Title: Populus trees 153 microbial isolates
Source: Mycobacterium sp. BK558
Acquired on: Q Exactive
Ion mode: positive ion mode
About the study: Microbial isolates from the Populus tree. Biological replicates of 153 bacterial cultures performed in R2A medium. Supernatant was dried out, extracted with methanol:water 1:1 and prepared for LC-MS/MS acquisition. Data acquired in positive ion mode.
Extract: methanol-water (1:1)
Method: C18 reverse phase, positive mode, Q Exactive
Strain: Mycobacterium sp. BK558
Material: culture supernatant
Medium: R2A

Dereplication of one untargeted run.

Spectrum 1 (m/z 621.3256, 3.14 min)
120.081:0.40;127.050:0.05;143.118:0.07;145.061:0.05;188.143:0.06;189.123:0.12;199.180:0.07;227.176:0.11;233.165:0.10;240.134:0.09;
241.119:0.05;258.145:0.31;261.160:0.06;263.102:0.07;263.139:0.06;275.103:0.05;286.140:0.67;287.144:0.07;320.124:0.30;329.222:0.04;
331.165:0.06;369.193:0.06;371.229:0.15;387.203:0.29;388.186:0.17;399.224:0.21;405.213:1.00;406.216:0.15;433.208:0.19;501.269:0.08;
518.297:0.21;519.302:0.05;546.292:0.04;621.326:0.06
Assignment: Ion C29H45N6O9+, likely [M+H]+ of C29H44N6O9; structure open. Estimated probability 0.91.

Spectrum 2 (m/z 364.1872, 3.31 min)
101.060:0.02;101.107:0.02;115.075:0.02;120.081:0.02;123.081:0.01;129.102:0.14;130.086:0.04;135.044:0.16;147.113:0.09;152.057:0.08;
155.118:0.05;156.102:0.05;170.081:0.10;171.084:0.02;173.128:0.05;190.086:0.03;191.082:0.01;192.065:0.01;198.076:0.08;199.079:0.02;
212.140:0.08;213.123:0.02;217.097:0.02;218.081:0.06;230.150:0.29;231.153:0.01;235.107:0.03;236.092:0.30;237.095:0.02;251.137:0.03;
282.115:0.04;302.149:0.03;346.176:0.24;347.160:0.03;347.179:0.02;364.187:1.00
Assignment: The ion is C18H26N3O5+. Estimated probability 0.92.

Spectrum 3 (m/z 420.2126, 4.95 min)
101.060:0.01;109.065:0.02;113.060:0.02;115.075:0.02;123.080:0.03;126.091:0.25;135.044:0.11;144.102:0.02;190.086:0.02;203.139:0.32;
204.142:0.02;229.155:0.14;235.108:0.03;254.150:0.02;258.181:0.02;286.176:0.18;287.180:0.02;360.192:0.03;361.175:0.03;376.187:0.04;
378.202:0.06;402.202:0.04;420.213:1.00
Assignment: Best ion formula, uncertain: C21H30N3O6+. Estimated probability 0.80.

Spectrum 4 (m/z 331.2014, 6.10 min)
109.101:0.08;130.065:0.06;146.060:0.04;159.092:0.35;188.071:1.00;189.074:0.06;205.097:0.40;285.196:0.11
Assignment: [M+H]+ of Trp-C8:0 (C19H26N2O3); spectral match. CCCCCCCC(=O)NC(Cc1c[nH]c2ccccc12)C(=O)O

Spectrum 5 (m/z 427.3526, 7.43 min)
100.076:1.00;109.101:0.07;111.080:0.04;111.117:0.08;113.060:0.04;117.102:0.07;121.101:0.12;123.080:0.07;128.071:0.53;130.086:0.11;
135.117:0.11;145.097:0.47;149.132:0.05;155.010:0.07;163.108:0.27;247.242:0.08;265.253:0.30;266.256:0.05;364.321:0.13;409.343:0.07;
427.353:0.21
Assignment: Ion C24H47N2O4+, likely [M+H]+ of C24H46N2O4; structure open. Estimated probability 0.99.

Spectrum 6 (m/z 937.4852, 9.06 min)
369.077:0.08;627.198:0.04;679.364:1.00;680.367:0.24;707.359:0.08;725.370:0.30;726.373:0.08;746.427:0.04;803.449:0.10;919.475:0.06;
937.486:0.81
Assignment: Not annotated.

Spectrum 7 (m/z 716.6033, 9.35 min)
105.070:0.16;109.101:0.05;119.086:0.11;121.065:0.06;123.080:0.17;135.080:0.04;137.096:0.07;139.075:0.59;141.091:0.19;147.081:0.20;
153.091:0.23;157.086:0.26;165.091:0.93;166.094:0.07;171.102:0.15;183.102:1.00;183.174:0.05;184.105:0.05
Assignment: Level 4: C41H82NO8+.
